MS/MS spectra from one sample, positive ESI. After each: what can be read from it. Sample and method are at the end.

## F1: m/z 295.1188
109.065:100 <C7H9O+>; 91.054:51 <C7H7+>; 295.119:45 <C16H15N4O2+ precursor>; 106.065:38 <C7H8N+>; 119.060:37 <C7H7N2+>; 65.038:20 <C5H5+>; 67.054:15 <C5H7+>; 95.049:12 <C6H7O+>; 110.068:7; 92.057:3; 55.018:3; 107.068:3; 79.054:2; 120.063:2
Likely formula C16H14N4O2 ([M+H]+, ion C16H15N4O2+). Confidence 0.80. Retention 7.7 min.

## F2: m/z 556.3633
556.364:100 <C33H50NO6+ precursor>; 148.112:52 <C10H14N+>; 150.128:17 <C10H16N+>; 290.212:7 <C18H28NO2+>; 166.123:6 <C10H16NO+>; 538.353:6 <C33H48NO5+ (H2O lost)>; 146.096:3 <C10H12N+>; 182.118:3 <C10H16NO2+>; 164.107:3 <C10H14NO+>; 121.064:2 <C8H9O+>; 520.339:2 <C33H46NO4+ (2 H2O lost)>; 119.085:2; 348.216:2; 122.096:2; 147.080:2; 230.190:2; 414.262:1; 292.227:1; 86.096:1; 136.111:1; 137.095:1; 107.085:1; 201.126:1; 535.400:1; 450.722:1; 473.873:1; 71.892:1; 149.059:1; 332.222:1; 306.106:1; 195.813:1; 91.054:1; 52.899:1; 55.041:1; 69.014:1
Formula only (level 4): ion C33H50NO6+; adduct uncertain. Retention 9.4 min.

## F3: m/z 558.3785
558.379:100 <C33H52NO6+ precursor>; 148.112:69 <C10H14N+>; 150.128:11 <C10H16N+>; 540.369:6 <C33H50NO5+ (H2O lost)>; 149.115:6; 166.123:5 <C10H16NO+>; 146.097:2; 541.369:2; 230.191:2; 107.085:2; 476.301:2; 430.295:2; 164.107:1; 119.086:1; 136.112:1
Ion formula probably C33H52NO6+. This ion alone may not settle the call. Confidence 0.81. Retention 10.0 min.

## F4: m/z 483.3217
483.322:100 <C29H43N2O4+ precursor>; 465.311:11 <C29H41N2O3+ (H2O lost)>; 455.327:4 <C28H43N2O3+ (CO lost)>; 466.315:3; 152.107:3 <C9H14NO+>; 134.097:2 <C9H12N+>; 437.317:2 <C28H41N2O2+ (CH2O2 lost)>; 163.112:2 <C11H15O+>; 192.139:1 <C12H18NO+>; 333.217:1 <C19H29N2O3+>; 456.332:1; 447.301:1 <C29H39N2O2+ (2 H2O lost)>; 135.116:1 <C10H15+>; 438.320:1; 107.073:1
The ion is C29H43N2O4+. Confidence 0.99. Retention 10.5 min.

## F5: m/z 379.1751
379.174:100 <C20H27O7+ precursor>; 273.112:30 <C16H17O4+>; 255.138:30 <C17H19O2+>; 245.118:28 <C15H17O3+>; 173.096:27 <C12H13O+>; 259.132:26 <C16H19O3+>; 273.148:25 <C17H21O3+>; 241.121:24 <C16H17O2+>; 301.143:24 <C18H21O4+ (C2H6O3 lost)>; 187.109:23; 199.111:23 <C14H15O+>; 203.106:22 <C13H15O2+>; 259.096:22 <C15H15O4+>; 215.107:21 <C14H15O2+>; 135.080:20 <C9H11O+>; 227.106:20 <C15H15O2+>; 361.166:20; 269.117:19 <C17H17O3+>; 269.152:19; 137.060:18 <C8H9O2+>; 231.138:18 <C15H19O2+>; 287.163:18 <C18H23O3+ (C2H4O4 lost)>; 213.128:18 <C15H17O+>; 163.074:18 <C10H11O2+>; 343.152:17 <C20H23O5+ (2 H2O lost)>; 319.153:16 <C18H23O5+ (C2H4O2 lost)>; 161.096:16 <C11H13O+>; 167.070:16 <C9H11O3+>; 145.100:16 <C11H13+>; 143.117:16; 203.069:16; 231.100:15; 109.064:15 <C7H9O+>; 287.128:15 <C17H19O4+ (C3H8O3 lost)>; 213.090:15 <C14H13O2+>; 133.101:15 <C10H13+>
Likely formula C20H26O7 ([M+H]+, ion C20H27O7+). Confidence 0.92. Retention 10.6 min.
Possible structures for C20H26O7 [M+H]+ (probability): Chaparrinone, CC1=CC(=O)C(O)C2(C)C1CC1OC(=O)CC3C(C)C(O)C4(O)OCC13C42 0.33; C=C(C)C1(O)OC2CC3(C)OC(=CC3=O)C(C)C(OC)C3OC(=O)C1(C)C23 0.04; other 0.63

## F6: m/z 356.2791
356.281:100 <C20H38NO4+ precursor>; 123.117:59 <C9H15+>; 58.065:51 <C3H8N+>; 140.143:28 <C9H18N+>; 81.070:11 <C6H9+>; 217.143:11 <C11H21O4+>; 84.081:9 <C5H10N+>; 95.085:3 <C7H11+>; 139.111:2; 67.054:2; 121.101:1; 90.036:1; 310.144:1; 203.127:1; 63.885:1; 179.124:1; 338.247:1; 229.182:1; 256.323:1; 308.076:1; 165.854:1; 71.106:1; 163.800:1; 180.951:1; 99.130:1; 54.073:1
Likely formula C20H37NO4 ([M+H]+, ion C20H38NO4+). Class: Fatty Acyls. Confidence 0.97. Retention 10.7 min.
Possible structures for C20H37NO4 [M+H]+ (probability): COC(=O)CCCCCCCCC(=O)OC1CC(C)(C)NC(C)(C)C1 (in silico) 0.18; CC1(C)CC(OC(=O)CCCCCCCCCC(=O)O)CC(C)(C)N1 (in silico) 0.03; other 0.79

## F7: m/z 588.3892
166.123:100 <C10H16NO+>; 196.133:27 <C11H18NO2+>; 136.112:18 <C9H14N+>; 570.380:5 <C34H52NO6+ (H2O lost)>; 588.389:4 <C34H54NO7+ precursor>; 148.112:4; 119.085:1; 178.122:1; 94.065:1
Ion formula probably C34H54NO7+. Confidence 0.80. Retention 11.4 min.

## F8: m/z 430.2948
112.076:100 <C6H10NO+>; 96.081:64 <C6H10N+>; 430.293:19 <C26H40NO4+ precursor>; 95.049:16 <C6H7O+>; 109.065:16 <C7H9O+>; 124.076:13 <C7H10NO+>; 93.070:13 <C7H9+>; 121.065:13 <C8H9O+>; 109.101:13 <C8H13+>; 107.085:11 <C8H11+>; 350.248:11 <C24H32NO+ (C2H8O3 lost)>; 402.226:10; 121.101:10 <C9H13+>; 81.033:10 <C5H5O+>; 145.101:8 <C11H13+>; 192.102:8 <C11H14NO2+>; 126.091:8 <C7H12NO+>; 142.086:8 <C7H12NO2+>; 119.085:8 <C9H11+>; 147.116:7 <C11H15+>; 159.116:7 <C12H15+>; 133.100:7 <C10H13+>; 135.080:7 <C9H11O+>; 91.053:6 <C7H7+>; 105.069:6 <C8H9+>; 81.069:6 <C6H9+>; 94.064:5 <C6H8N+>; 123.080:5 <C8H11O+>; 149.095:5 <C10H13O+>; 171.115:5; 163.110:5; 342.068:5; 95.085:5 <C7H11+>; 135.116:5; 188.105:5; 185.131:5 <C14H17+>
The ion is C26H40NO4+. Confidence 1.00. Retention 11.5 min.

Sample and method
Source given for the study: environmental samples
MS platform: Q Exactive
Preparation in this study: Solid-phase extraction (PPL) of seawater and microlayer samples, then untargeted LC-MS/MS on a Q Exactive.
Material: dissolved organic matter
Extract: solid-phase extraction (PPL)
Setting: seaspray mesocosm
Dataset: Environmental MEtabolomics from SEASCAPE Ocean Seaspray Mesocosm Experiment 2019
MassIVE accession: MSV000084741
